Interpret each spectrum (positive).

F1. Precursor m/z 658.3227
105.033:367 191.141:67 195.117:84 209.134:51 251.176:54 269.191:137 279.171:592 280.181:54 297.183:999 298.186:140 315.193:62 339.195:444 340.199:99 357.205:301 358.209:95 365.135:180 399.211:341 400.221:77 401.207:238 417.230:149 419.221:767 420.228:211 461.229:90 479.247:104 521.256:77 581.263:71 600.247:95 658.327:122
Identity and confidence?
The ion is C35H48NO11+. Eluted at 223 s.
Peak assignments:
m/z 658.327 C35H48NO11+ precursor
m/z 600.247 C31H38NO11+ (C4H10 lost)
m/z 521.256 C31H37O7+
m/z 461.229 C29H33O5+
m/z 419.221 C27H31O4+
m/z 401.207 C27H29O3+
m/z 400.221 C16H34NO10+
m/z 365.135 C22H21O5+
m/z 357.205 C22H29O4+
m/z 339.195 C22H27O3+
m/z 315.193 C20H27O3+
m/z 297.183 C20H25O2+
m/z 279.171 C20H23O+
m/z 269.191 C19H25O+
m/z 251.176 C19H23+
m/z 209.134 C16H17+
m/z 195.117 C15H15+
m/z 191.141 C13H19O+
m/z 105.033 C7H5O+

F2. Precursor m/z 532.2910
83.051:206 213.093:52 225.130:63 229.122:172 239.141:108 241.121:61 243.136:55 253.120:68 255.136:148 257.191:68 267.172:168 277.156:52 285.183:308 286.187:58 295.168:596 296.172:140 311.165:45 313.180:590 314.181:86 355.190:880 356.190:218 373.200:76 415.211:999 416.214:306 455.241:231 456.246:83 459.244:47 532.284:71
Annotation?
Likely formula C29H38O8 ([M+NH4]+, ion C29H42NO8+). Class: Prenol lipids. Eluted at 224 s.
Peak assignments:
m/z 532.284 C29H42NO8+ precursor
m/z 455.241 C27H35O6+ (C2H7NO2 lost)
m/z 415.211 C24H31O6+
m/z 373.200 C22H29O5+
m/z 355.190 C22H27O4+
m/z 313.180 C20H25O3+
m/z 311.165 C20H23O3+
m/z 295.168 C20H23O2+
m/z 285.183 C19H25O2+
m/z 277.156 C20H21O+
m/z 267.172 C19H23O+
m/z 257.191 C18H25O+
m/z 255.136 C17H19O2+
m/z 253.120 C17H17O2+
m/z 243.136 C16H19O2+
m/z 241.121 C16H17O2+
m/z 239.141 C17H19O+
m/z 229.122 C15H17O2+
m/z 225.130 C16H17O+
m/z 213.093 C14H13O2+

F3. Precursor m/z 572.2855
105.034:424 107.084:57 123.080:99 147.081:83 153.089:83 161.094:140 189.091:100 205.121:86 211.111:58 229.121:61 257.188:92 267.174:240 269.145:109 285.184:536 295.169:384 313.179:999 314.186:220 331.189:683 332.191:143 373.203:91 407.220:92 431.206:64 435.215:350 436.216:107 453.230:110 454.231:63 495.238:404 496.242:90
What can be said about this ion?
Likely formula C31H38O9 ([M+NH4]+, ion C31H42NO9+). Eluted at 224 s.
Peak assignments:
m/z 495.238 C29H35O7+ (C2H7NO2 lost)
m/z 453.230 C27H33O6+
m/z 435.215 C27H31O5+
m/z 431.206 C24H31O7+
m/z 407.220 C26H31O4+
m/z 373.203 C22H29O5+
m/z 331.189 C20H27O4+
m/z 313.179 C20H25O3+
m/z 295.169 C20H23O2+
m/z 285.184 C19H25O2+
m/z 267.174 C19H23O+
m/z 257.188 C18H25O+
m/z 229.121 C15H17O2+
m/z 211.111 C15H15O+
m/z 205.121 C13H17O2+
m/z 189.091 C12H13O2+
m/z 161.094 C11H13O+
m/z 147.081 C10H11O+
m/z 123.080 C8H11O+
m/z 107.084 C8H11+
m/z 105.034 C7H5O+

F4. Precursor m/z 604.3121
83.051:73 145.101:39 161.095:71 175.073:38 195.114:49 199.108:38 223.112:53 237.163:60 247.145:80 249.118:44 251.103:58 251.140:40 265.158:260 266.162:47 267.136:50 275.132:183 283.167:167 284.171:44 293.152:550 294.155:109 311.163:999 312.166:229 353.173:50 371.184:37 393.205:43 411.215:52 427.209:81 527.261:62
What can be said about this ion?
Likely formula C32H42O10 ([M+NH4]+, ion C32H46NO10+). Class: Prenol lipids. Eluted at 225 s.
Peak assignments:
m/z 527.261 C30H39O8+ (C2H7NO2 lost)
m/z 427.209 C25H31O6+
m/z 411.215 C25H31O5+
m/z 393.205 C25H29O4+
m/z 353.173 C22H25O4+
m/z 311.163 C20H23O3+
m/z 293.152 C20H21O2+
m/z 283.167 C19H23O2+
m/z 267.136 C18H19O2+
m/z 265.158 C19H21O+
m/z 251.103 C17H15O2+
m/z 237.163 C18H21+
m/z 223.112 C16H15O+
m/z 195.114 C15H15+
m/z 161.095 C11H13O+

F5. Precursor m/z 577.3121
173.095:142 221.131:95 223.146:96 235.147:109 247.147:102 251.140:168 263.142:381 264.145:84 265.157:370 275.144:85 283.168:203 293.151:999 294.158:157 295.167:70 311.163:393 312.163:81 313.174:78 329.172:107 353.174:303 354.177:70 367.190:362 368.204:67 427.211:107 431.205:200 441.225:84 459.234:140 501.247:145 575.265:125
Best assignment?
The ion is C30H45N2O9+. This ion alone may not settle the call. Eluted at 226 s.
Peak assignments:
m/z 501.247 C28H37O8+ (C2H8N2O lost)
m/z 313.174 C15H25N2O5+
m/z 312.163 C12H26NO8+
m/z 283.168 C19H23O2+
m/z 275.144 C20H19O+
m/z 265.157 C19H21O+
m/z 247.147 C19H19+
m/z 235.147 C18H19+
m/z 173.095 C12H13O+

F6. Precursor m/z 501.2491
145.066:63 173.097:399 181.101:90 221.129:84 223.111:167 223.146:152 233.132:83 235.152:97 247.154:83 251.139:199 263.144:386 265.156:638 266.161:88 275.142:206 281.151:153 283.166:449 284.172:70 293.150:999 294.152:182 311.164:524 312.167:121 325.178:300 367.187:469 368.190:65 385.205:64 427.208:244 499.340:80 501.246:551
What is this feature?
The ion is C28H37O8+. Eluted at 227 s.
Peak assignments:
m/z 501.246 C28H37O8+ precursor
m/z 427.208 C25H31O6+ (C3H6O2 lost)
m/z 385.205 C23H29O5+
m/z 367.187 C23H27O4+
m/z 325.178 C21H25O3+
m/z 311.164 C20H23O3+
m/z 293.150 C20H21O2+
m/z 283.166 C19H23O2+
m/z 281.151 C19H21O2+
m/z 275.142 C20H19O+
m/z 265.156 C19H21O+
m/z 263.144 C19H19O+
m/z 247.154 C12H23O5+
m/z 235.152 C11H23O5+
m/z 233.132 C18H17+
m/z 223.146 C17H19+
m/z 223.111 C16H15O+
m/z 181.101 C14H13+
m/z 173.097 C12H13O+
m/z 145.066 C10H9O+

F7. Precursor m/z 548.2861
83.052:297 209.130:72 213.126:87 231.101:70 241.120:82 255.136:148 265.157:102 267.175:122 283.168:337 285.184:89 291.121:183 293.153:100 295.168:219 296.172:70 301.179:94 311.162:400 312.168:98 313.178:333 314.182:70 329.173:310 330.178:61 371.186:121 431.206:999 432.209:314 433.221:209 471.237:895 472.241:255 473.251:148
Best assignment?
Likely formula C29H38O9 ([M+NH4]+, ion C29H42NO9+). Eluted at 228 s.
Structure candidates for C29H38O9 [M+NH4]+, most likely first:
CC=C(C)C(=O)OC1C(OC(C)=O)C(C)=CC23OC2(CC(C)C3=O)C(=O)C(C)C(OC(C)=O)C2C1C2(C)C 0.14
other 0.86
Peak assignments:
m/z 473.251 C27H37O7+ (C2H5NO2 lost)
m/z 471.237 C27H35O7+ (C2H7NO2 lost)
m/z 433.221 C24H33O7+
m/z 431.206 C24H31O7+
m/z 371.186 C22H27O5+
m/z 329.173 C20H25O4+
m/z 313.178 C20H25O3+
m/z 311.162 C20H23O3+
m/z 301.179 C19H25O3+
m/z 295.168 C20H23O2+
m/z 293.153 C20H21O2+
m/z 291.121 C16H19O5+
m/z 285.184 C19H25O2+
m/z 283.168 C19H23O2+
m/z 267.175 C19H23O+
m/z 265.157 C19H21O+
m/z 255.136 C17H19O2+
m/z 241.120 C16H17O2+
m/z 231.101 C14H15O3+
m/z 213.126 C15H17O+
m/z 209.130 C16H17+

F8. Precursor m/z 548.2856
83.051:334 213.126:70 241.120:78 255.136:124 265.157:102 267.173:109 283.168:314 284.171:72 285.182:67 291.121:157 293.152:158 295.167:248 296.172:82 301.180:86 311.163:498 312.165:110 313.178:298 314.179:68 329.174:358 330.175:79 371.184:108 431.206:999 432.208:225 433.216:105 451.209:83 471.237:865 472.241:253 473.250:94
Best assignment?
Likely formula C29H38O9 ([M+NH4]+, ion C29H42NO9+). Eluted at 230 s.
Structure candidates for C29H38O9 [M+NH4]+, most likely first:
CC=C(C)C(=O)OC1C(OC(C)=O)C(C)=CC23OC2(CC(C)C3=O)C(=O)C(C)C(OC(C)=O)C2C1C2(C)C 0.14
other 0.86
Peak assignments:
m/z 473.250 C27H37O7+ (C2H5NO2 lost)
m/z 471.237 C27H35O7+ (C2H7NO2 lost)
m/z 451.209 C27H31O6+ (C2H11NO3 lost)
m/z 431.206 C24H31O7+
m/z 371.184 C22H27O5+
m/z 329.174 C20H25O4+
m/z 313.178 C20H25O3+
m/z 311.163 C20H23O3+
m/z 301.180 C19H25O3+
m/z 295.167 C20H23O2+
m/z 293.152 C20H21O2+
m/z 291.121 C16H19O5+
m/z 285.182 C19H25O2+
m/z 283.168 C19H23O2+
m/z 267.173 C19H23O+
m/z 265.157 C19H21O+
m/z 255.136 C17H19O2+
m/z 241.120 C16H17O2+
m/z 213.126 C15H17O+

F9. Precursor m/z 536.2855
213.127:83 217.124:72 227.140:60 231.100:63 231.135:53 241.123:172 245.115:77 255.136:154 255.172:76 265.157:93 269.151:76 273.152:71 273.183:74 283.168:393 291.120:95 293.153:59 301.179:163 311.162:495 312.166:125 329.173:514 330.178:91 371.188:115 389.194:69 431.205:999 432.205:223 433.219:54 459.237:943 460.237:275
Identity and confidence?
Likely formula C28H38O9 ([M+NH4]+, ion C28H42NO9+). Eluted at 230 s.
Peak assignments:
m/z 459.237 C26H35O7+ (C2H7NO2 lost)
m/z 433.219 C24H33O7+
m/z 431.205 C24H31O7+
m/z 389.194 C22H29O6+
m/z 329.173 C20H25O4+
m/z 311.162 C20H23O3+
m/z 301.179 C19H25O3+
m/z 293.153 C20H21O2+
m/z 283.168 C19H23O2+
m/z 273.183 C18H25O2+
m/z 269.151 C18H21O2+
m/z 265.157 C19H21O+
m/z 255.172 C18H23O+
m/z 255.136 C17H19O2+
m/z 245.115 C15H17O3+
m/z 241.123 C16H17O2+
m/z 231.135 C15H19O2+
m/z 231.100 C14H15O3+
m/z 227.140 C16H19O+
m/z 217.124 C14H17O2+
m/z 213.127 C15H17O+

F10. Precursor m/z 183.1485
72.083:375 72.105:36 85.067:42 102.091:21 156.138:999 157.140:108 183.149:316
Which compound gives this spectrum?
Likely formula C10H18N2O ([M+H]+, ion C10H19N2O+). Eluted at 230 s.
Structure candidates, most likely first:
N-(1-cyano-2-methylpropyl)-3-methylbutanamide, CC(C)CC(=O)NC(C#N)C(C)C as [M+H]+ 0.08
Valrocemide, CCCC(CCC)C(=O)NCC(N)=O as [M+H-H2O]+ 0.04
N-(1-cyano-2-methylpropyl)-2,2-dimethylpropanamide, CC(C)C(C#N)NC(=O)C(C)(C)C as [M+H]+ 0.04
other 0.84
Peak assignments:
m/z 183.149 C10H19N2O+ precursor
m/z 156.138 C9H18NO+ (HCN lost)

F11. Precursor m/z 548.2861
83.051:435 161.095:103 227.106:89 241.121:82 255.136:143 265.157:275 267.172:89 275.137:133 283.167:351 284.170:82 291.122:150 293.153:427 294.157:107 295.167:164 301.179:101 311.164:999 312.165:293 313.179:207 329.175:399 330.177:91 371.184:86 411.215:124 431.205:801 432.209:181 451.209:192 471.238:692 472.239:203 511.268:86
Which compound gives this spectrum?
Likely formula C29H38O9 ([M+NH4]+, ion C29H42NO9+). Eluted at 232 s.
Structure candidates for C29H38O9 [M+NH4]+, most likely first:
CC=C(C)C(=O)OC1C(OC(C)=O)C(C)=CC23OC2(CC(C)C3=O)C(=O)C(C)C(OC(C)=O)C2C1C2(C)C 0.14
other 0.86
Peak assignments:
m/z 471.238 C27H35O7+ (C2H7NO2 lost)
m/z 451.209 C27H31O6+ (C2H11NO3 lost)
m/z 431.205 C24H31O7+
m/z 411.215 C25H31O5+
m/z 371.184 C22H27O5+
m/z 329.175 C20H25O4+
m/z 313.179 C20H25O3+
m/z 311.164 C20H23O3+
m/z 301.179 C19H25O3+
m/z 295.167 C20H23O2+
m/z 293.153 C20H21O2+
m/z 291.122 C16H19O5+
m/z 283.167 C19H23O2+
m/z 267.172 C19H23O+
m/z 265.157 C19H21O+
m/z 255.136 C17H19O2+
m/z 241.121 C16H17O2+
m/z 227.106 C15H15O2+
m/z 161.095 C11H13O+

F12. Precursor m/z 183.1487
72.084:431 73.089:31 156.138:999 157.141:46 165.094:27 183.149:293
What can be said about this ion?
Likely formula C10H18N2O ([M+H]+, ion C10H19N2O+). Eluted at 232 s.
Structure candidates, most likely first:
N-(1-cyano-2-methylpropyl)-3-methylbutanamide, CC(C)CC(=O)NC(C#N)C(C)C as [M+H]+ 0.08
Valrocemide, CCCC(CCC)C(=O)NCC(N)=O as [M+H-H2O]+ 0.04
N-(1-cyano-2-methylpropyl)-2,2-dimethylpropanamide, CC(C)C(C#N)NC(=O)C(C)(C)C as [M+H]+ 0.04
other 0.84
Peak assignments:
m/z 183.149 C10H19N2O+ precursor
m/z 156.138 C9H18NO+ (HCN lost)

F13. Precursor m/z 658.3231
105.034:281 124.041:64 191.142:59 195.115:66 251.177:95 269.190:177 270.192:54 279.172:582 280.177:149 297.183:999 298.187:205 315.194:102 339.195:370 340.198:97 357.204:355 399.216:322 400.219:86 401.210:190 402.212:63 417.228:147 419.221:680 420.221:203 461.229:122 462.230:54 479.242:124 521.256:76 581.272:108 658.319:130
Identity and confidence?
Likely formula C35H44O11 ([M+NH4]+, ion C35H48NO11+). Eluted at 235 s.
Peak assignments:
m/z 658.319 C35H48NO11+ precursor
m/z 581.272 C33H41O9+ (C2H7NO2 lost)
m/z 521.256 C31H37O7+
m/z 479.242 C29H35O6+
m/z 461.229 C29H33O5+
m/z 419.221 C27H31O4+
m/z 401.210 C27H29O3+
m/z 399.216 C24H31O5+
m/z 357.204 C22H29O4+
m/z 339.195 C22H27O3+
m/z 315.194 C20H27O3+
m/z 297.183 C20H25O2+
m/z 279.172 C20H23O+
m/z 269.190 C19H25O+
m/z 251.177 C19H23+
m/z 195.115 C15H15+
m/z 191.142 C13H19O+
m/z 105.034 C7H5O+

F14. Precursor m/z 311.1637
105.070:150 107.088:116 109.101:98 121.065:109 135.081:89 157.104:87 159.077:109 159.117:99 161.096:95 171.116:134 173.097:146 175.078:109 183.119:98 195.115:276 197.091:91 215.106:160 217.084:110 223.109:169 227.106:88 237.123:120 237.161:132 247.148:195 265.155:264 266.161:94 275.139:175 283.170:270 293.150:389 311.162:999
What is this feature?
The ion is C20H23O3+. Eluted at 243 s.
Peak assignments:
m/z 311.162 C20H23O3+ precursor
m/z 293.150 C20H21O2+ (H2O lost)
m/z 283.170 C19H23O2+ (CO lost)
m/z 275.139 C20H19O+ (2 H2O lost)
m/z 265.155 C19H21O+ (CH2O2 lost)
m/z 247.148 C19H19+ (CH2O2 + H2O lost)
m/z 237.161 C18H21+ (C2H2O3 lost)
m/z 227.106 C15H15O2+ (C5H8O lost)
m/z 223.109 C16H15O+ (C4H8O2 lost)
m/z 217.084 C13H13O3+ (C7H10 lost)
m/z 215.106 C14H15O2+ (C6H8O lost)
m/z 195.115 C15H15+
m/z 173.097 C12H13O+
m/z 171.116 C13H15+
m/z 161.096 C11H13O+
m/z 159.117 C12H15+
m/z 135.081 C9H11O+
m/z 121.065 C8H9O+
m/z 109.101 C8H13+
m/z 105.070 C8H9+

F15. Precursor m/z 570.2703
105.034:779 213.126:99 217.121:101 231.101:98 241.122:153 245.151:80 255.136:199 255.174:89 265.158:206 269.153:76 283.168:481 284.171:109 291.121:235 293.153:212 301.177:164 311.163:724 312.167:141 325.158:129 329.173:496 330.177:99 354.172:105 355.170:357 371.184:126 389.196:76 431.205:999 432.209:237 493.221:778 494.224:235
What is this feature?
Likely formula C31H36O9 ([M+NH4]+, ion C31H40NO9+). Class: Prenol lipids. Eluted at 244 s.
Peak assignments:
m/z 493.221 C29H33O7+ (C2H7NO2 lost)
m/z 431.205 C24H31O7+
m/z 389.196 C22H29O6+
m/z 371.184 C22H27O5+
m/z 329.173 C20H25O4+
m/z 311.163 C20H23O3+
m/z 301.177 C19H25O3+
m/z 293.153 C20H21O2+
m/z 291.121 C16H19O5+
m/z 283.168 C19H23O2+
m/z 269.153 C18H21O2+
m/z 265.158 C19H21O+
m/z 255.174 C18H23O+
m/z 255.136 C17H19O2+
m/z 245.151 C16H21O2+
m/z 241.122 C16H17O2+
m/z 231.101 C14H15O3+
m/z 217.121 C14H17O2+
m/z 213.126 C15H17O+
m/z 105.034 C7H5O+

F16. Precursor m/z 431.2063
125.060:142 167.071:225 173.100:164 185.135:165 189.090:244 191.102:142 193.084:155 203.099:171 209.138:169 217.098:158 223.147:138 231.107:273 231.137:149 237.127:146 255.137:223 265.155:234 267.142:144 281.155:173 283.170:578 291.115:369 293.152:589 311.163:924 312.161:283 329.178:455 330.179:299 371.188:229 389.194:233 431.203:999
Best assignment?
The ion is C24H31O7+. Eluted at 245 s.
Peak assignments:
m/z 431.203 C24H31O7+ precursor
m/z 389.194 C22H29O6+ (C2H2O lost)
m/z 371.188 C22H27O5+ (C2H4O2 lost)
m/z 329.178 C20H25O4+
m/z 311.163 C20H23O3+
m/z 293.152 C20H21O2+
m/z 283.170 C19H23O2+
m/z 281.155 C19H21O2+
m/z 267.142 C11H23O7+
m/z 255.137 C17H19O2+
m/z 237.127 C17H17O+
m/z 231.137 C15H19O2+
m/z 223.147 C17H19+
m/z 209.138 C9H21O5+
m/z 193.084 C11H13O3+
m/z 189.090 C12H13O2+
m/z 167.071 C9H11O3+
m/z 125.060 C7H9O2+

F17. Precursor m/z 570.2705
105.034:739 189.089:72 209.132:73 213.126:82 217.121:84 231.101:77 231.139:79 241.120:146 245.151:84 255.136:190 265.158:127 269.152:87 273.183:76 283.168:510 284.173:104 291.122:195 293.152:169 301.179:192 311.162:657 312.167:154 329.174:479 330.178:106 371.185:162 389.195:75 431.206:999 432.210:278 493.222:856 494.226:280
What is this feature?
Likely formula C31H36O9 ([M+NH4]+, ion C31H40NO9+). Class: Prenol lipids. Eluted at 245 s.
Peak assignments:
m/z 493.222 C29H33O7+ (C2H7NO2 lost)
m/z 431.206 C24H31O7+
m/z 389.195 C22H29O6+
m/z 371.185 C22H27O5+
m/z 329.174 C20H25O4+
m/z 311.162 C20H23O3+
m/z 301.179 C19H25O3+
m/z 293.152 C20H21O2+
m/z 291.122 C16H19O5+
m/z 283.168 C19H23O2+
m/z 273.183 C18H25O2+
m/z 269.152 C18H21O2+
m/z 265.158 C19H21O+
m/z 255.136 C17H19O2+
m/z 245.151 C16H21O2+
m/z 241.120 C16H17O2+
m/z 231.139 C15H19O2+
m/z 231.101 C14H15O3+
m/z 217.121 C14H17O2+
m/z 213.126 C15H17O+
m/z 209.132 C16H17+
m/z 189.089 C12H13O2+
m/z 105.034 C7H5O+

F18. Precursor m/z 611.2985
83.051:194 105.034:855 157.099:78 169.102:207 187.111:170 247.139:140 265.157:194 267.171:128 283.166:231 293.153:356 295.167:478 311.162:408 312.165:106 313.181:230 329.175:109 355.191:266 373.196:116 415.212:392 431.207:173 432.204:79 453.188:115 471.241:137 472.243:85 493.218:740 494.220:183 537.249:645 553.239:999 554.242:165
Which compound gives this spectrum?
The ion is C33H43N2O9+. This ion alone may not settle the call. Eluted at 246 s.
Peak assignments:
m/z 553.239 C31H37O9+ (C2H6N2 lost)
m/z 537.249 C31H37O8+ (C2H6N2O lost)
m/z 472.243 C30H34NO4+
m/z 471.241 C27H35O7+
m/z 373.196 C17H29N2O7+
m/z 355.191 C22H27O4+
m/z 329.175 C20H25O4+
m/z 313.181 C20H25O3+
m/z 293.153 C20H21O2+
m/z 265.157 C19H21O+
m/z 187.111 C13H15O+
m/z 169.102 C13H13+
m/z 157.099 C12H13+
m/z 105.034 C7H5O+

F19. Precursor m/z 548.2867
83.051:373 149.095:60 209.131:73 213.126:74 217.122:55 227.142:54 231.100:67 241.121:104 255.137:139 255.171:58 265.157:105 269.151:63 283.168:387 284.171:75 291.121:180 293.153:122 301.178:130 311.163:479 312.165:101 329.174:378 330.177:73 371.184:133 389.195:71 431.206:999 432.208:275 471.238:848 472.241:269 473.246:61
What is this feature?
Likely formula C29H38O9 ([M+NH4]+, ion C29H42NO9+). Eluted at 246 s.
Structure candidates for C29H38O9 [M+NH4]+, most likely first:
CC=C(C)C(=O)OC1C(OC(C)=O)C(C)=CC23OC2(CC(C)C3=O)C(=O)C(C)C(OC(C)=O)C2C1C2(C)C 0.14
other 0.86
Peak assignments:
m/z 471.238 C27H35O7+ (C2H7NO2 lost)
m/z 431.206 C24H31O7+
m/z 389.195 C22H29O6+
m/z 371.184 C22H27O5+
m/z 329.174 C20H25O4+
m/z 311.163 C20H23O3+
m/z 301.178 C19H25O3+
m/z 293.153 C20H21O2+
m/z 291.121 C16H19O5+
m/z 283.168 C19H23O2+
m/z 269.151 C18H21O2+
m/z 265.157 C19H21O+
m/z 255.171 C18H23O+
m/z 255.137 C17H19O2+
m/z 241.121 C16H17O2+
m/z 231.100 C14H15O3+
m/z 227.142 C16H19O+
m/z 217.122 C14H17O2+
m/z 213.126 C15H17O+
m/z 209.131 C16H17+
m/z 149.095 C10H13O+

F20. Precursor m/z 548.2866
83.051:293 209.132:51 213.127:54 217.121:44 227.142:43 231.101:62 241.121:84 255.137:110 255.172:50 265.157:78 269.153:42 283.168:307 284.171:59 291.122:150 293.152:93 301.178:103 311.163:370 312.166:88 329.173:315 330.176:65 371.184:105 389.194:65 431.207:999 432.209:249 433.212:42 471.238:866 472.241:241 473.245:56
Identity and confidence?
Likely formula C29H38O9 ([M+NH4]+, ion C29H42NO9+). Eluted at 247 s.
Structure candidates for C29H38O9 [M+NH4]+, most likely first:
CC=C(C)C(=O)OC1C(OC(C)=O)C(C)=CC23OC2(CC(C)C3=O)C(=O)C(C)C(OC(C)=O)C2C1C2(C)C 0.14
other 0.86
Peak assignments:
m/z 471.238 C27H35O7+ (C2H7NO2 lost)
m/z 431.207 C24H31O7+
m/z 389.194 C22H29O6+
m/z 371.184 C22H27O5+
m/z 329.173 C20H25O4+
m/z 311.163 C20H23O3+
m/z 301.178 C19H25O3+
m/z 293.152 C20H21O2+
m/z 291.122 C16H19O5+
m/z 283.168 C19H23O2+
m/z 269.153 C18H21O2+
m/z 265.157 C19H21O+
m/z 255.172 C18H23O+
m/z 255.137 C17H19O2+
m/z 241.121 C16H17O2+
m/z 231.101 C14H15O3+
m/z 227.142 C16H19O+
m/z 217.121 C14H17O2+
m/z 213.127 C15H17O+
m/z 209.132 C16H17+

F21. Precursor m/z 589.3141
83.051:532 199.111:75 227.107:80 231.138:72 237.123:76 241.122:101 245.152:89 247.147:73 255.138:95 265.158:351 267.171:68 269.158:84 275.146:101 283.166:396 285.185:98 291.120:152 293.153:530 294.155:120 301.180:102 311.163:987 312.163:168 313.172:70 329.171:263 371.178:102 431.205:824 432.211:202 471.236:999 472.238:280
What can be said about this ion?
The ion is C31H45N2O9+. This ion alone may not settle the call. Eluted at 248 s.
Peak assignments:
m/z 371.178 C17H27N2O7+
m/z 312.163 C12H26NO8+
m/z 311.163 C20H23O3+
m/z 301.180 C19H25O3+
m/z 293.153 C20H21O2+
m/z 285.185 C19H25O2+
m/z 275.146 C13H23O6+
m/z 269.158 C11H25O7+
m/z 265.158 C19H21O+
m/z 255.138 C17H19O2+
m/z 247.147 C19H19+
m/z 241.122 C16H17O2+
m/z 237.123 C12H17N2O3+
m/z 231.138 C15H19O2+
m/z 227.107 C15H15O2+
m/z 199.111 C14H15O+
m/z 83.051 C5H7O+

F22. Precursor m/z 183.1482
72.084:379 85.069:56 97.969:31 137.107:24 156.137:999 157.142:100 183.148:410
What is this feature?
Likely formula C10H18N2O ([M+H]+, ion C10H19N2O+). Eluted at 248 s.
Structure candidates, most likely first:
N-(1-cyano-2-methylpropyl)-3-methylbutanamide, CC(C)CC(=O)NC(C#N)C(C)C as [M+H]+ 0.08
Valrocemide, CCCC(CCC)C(=O)NCC(N)=O as [M+H-H2O]+ 0.04
N-(1-cyano-2-methylpropyl)-2,2-dimethylpropanamide, CC(C)C(C#N)NC(=O)C(C)(C)C as [M+H]+ 0.04
other 0.84
Peak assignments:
m/z 183.148 C10H19N2O+ precursor
m/z 156.137 C9H18NO+ (HCN lost)

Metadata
Organism: Euphorbia segetalis
Acquired on: Maxis II q-TOF
Preparation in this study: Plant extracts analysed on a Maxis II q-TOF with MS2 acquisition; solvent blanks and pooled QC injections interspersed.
Material: stem
Project: Various plant parts
